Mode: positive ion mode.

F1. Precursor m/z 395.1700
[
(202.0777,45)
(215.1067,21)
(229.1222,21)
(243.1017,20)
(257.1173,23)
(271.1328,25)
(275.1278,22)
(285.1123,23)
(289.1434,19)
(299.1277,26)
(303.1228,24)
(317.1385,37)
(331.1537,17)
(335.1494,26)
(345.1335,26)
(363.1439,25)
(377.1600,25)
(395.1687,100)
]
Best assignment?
Ion C20H27O8+, likely [M+H]+ of C20H26O8; structure open. Observed at 6.6 min.
Peaks:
  395.1687 = precursor
  377.1600 = C20H25O7+
  363.1439 = C19H23O7+
  345.1335 = C19H21O6+
  335.1494 = C18H23O6+
  331.1537 = C19H23O5+
  317.1385 = C18H21O5+
  303.1228 = C17H19O5+
  299.1277 = C18H19O4+
  289.1434 = C17H21O4+
  285.1123 = C17H17O4+
  275.1278 = C16H19O4+
  271.1328 = C17H19O3+
  257.1173 = C16H17O3+
  243.1017 = C15H15O3+
  229.1222 = C15H17O2+
  215.1067 = C14H15O2+

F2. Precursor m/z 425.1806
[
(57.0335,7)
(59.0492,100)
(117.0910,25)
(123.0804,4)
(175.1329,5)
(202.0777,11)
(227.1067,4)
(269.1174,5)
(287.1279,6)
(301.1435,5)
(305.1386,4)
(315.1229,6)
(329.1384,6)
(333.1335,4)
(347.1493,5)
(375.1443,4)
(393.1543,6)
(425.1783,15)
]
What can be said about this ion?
Ion C21H29O9+, likely [M+H]+ of C21H28O9; structure open. Observed at 6.5 min.
Peaks:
  425.1783 = precursor
  393.1543 = C20H25O8+
  375.1443 = C20H23O7+
  347.1493 = C19H23O6+
  333.1335 = C18H21O6+
  329.1384 = C19H21O5+
  315.1229 = C18H19O5+
  301.1435 = C18H21O4+
  287.1279 = C17H19O4+
  175.1329 = C9H19O3+
  117.0910 = C6H13O2+
  59.0492 = C3H7O+
  57.0335 = C3H5O+

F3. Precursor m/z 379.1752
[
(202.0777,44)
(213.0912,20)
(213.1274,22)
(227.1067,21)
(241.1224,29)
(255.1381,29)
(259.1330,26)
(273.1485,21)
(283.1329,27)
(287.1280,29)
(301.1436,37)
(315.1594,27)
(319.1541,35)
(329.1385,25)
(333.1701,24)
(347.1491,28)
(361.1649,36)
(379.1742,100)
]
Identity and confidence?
Ion C20H27O7+, likely [M+H]+ of C20H26O7; structure open. Observed at 6.5 min.
Peaks:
  379.1742 = precursor
  361.1649 = C20H25O6+
  347.1491 = C19H23O6+
  333.1701 = C19H25O5+
  329.1385 = C19H21O5+
  319.1541 = C18H23O5+
  315.1594 = C19H23O4+
  301.1436 = C18H21O4+
  287.1280 = C17H19O4+
  283.1329 = C18H19O3+
  273.1485 = C17H21O3+
  259.1330 = C16H19O3+
  255.1381 = C17H19O2+
  241.1224 = C16H17O2+
  227.1067 = C15H15O2+
  213.1274 = C15H17O+
  213.0912 = C14H13O2+

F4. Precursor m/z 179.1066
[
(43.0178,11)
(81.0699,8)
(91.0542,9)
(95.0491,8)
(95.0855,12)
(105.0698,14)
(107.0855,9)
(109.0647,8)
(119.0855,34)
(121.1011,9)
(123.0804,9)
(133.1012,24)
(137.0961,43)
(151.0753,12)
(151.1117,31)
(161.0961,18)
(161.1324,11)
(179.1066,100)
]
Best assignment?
Composition C11H15O2+; not identified further. Observed at 6.5 min.
Peaks:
  179.1066 = precursor
  161.0961 = C11H13O+
  151.1117 = C10H15O+
  151.0753 = C9H11O2+
  137.0961 = C9H13O+
  133.1012 = C10H13+
  119.0855 = C9H11+
  109.0647 = C7H9O+
  107.0855 = C8H11+
  105.0698 = C8H9+
  95.0855 = C7H11+
  95.0491 = C6H7O+
  91.0542 = C7H7+
  81.0699 = C6H9+
  43.0178 = C2H3O+

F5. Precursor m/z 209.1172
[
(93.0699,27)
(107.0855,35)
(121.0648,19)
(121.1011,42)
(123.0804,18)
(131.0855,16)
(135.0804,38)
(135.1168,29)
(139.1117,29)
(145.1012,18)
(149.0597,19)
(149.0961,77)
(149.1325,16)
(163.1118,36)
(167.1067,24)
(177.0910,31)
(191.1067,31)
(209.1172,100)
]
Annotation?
Composition C12H17O3+; not identified further. Observed at 6.6 min.
Peaks:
  209.1172 = precursor
  191.1067 = C12H15O2+
  177.0910 = C11H13O2+
  167.1067 = C10H15O2+
  163.1118 = C11H15O+
  149.0961 = C10H13O+
  149.0597 = C9H9O2+
  145.1012 = C11H13+
  139.1117 = C9H15O+
  135.1168 = C10H15+
  135.0804 = C9H11O+
  131.0855 = C10H11+
  121.0648 = C8H9O+
  107.0855 = C8H11+
  93.0699 = C7H9+

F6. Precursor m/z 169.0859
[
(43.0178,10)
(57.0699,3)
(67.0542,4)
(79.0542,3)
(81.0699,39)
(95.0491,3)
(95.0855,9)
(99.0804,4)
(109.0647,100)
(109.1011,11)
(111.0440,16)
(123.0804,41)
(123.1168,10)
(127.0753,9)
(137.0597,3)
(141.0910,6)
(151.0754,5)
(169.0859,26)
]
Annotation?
Composition C9H13O3+; not identified further. Observed at 6.5 min.
Peaks:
  169.0859 = precursor
  151.0754 = C9H11O2+
  141.0910 = C8H13O2+
  127.0753 = C7H11O2+
  111.0440 = C6H7O2+
  109.0647 = C7H9O+
  99.0804 = C6H11O+
  95.0855 = C7H11+
  81.0699 = C6H9+
  43.0178 = C2H3O+

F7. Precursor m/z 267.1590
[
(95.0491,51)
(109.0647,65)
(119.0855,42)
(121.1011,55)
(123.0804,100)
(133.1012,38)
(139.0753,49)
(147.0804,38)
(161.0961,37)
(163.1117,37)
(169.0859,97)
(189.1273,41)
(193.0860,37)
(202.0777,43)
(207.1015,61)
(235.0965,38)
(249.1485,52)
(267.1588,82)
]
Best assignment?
Composition C15H23O4+; not identified further. Observed at 6.6 min.
Peaks:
  267.1588 = precursor
  249.1485 = C15H21O3+
  207.1015 = C12H15O3+
  193.0860 = C11H13O3+
  189.1273 = C13H17O+
  169.0859 = C9H13O3+
  163.1117 = C11H15O+
  161.0961 = C11H13O+
  147.0804 = C10H11O+
  139.0753 = C8H11O2+
  133.1012 = C10H13+
  119.0855 = C9H11+
  109.0647 = C7H9O+
  95.0491 = C6H7O+

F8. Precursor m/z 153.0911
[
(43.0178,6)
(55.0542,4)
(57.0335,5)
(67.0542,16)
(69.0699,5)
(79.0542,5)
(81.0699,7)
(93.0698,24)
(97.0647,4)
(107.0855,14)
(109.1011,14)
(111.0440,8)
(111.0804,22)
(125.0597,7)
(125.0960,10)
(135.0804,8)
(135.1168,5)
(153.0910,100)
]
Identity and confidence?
Composition C9H13O2+; not identified further. Observed at 6.5 min.
Peaks:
  153.0910 = precursor
  135.0804 = C9H11O+
  125.0960 = C8H13O+
  125.0597 = C7H9O2+
  111.0804 = C7H11O+
  111.0440 = C6H7O2+
  109.1011 = C8H13+
  107.0855 = C8H11+
  97.0647 = C6H9O+
  93.0698 = C7H9+
  81.0699 = C6H9+
  79.0542 = C6H7+
  69.0699 = C5H9+
  67.0542 = C5H7+
  57.0335 = C3H5O+
  55.0542 = C4H7+
  43.0178 = C2H3O+

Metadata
Source given for the study: environmental samples
Preparation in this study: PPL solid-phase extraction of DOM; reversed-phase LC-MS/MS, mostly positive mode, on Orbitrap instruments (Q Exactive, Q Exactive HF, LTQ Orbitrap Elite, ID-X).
Sample metadata: material: marine dissolved organic matter, PPL extract; extract: PPL solid-phase extraction; method: laboratory 19
Data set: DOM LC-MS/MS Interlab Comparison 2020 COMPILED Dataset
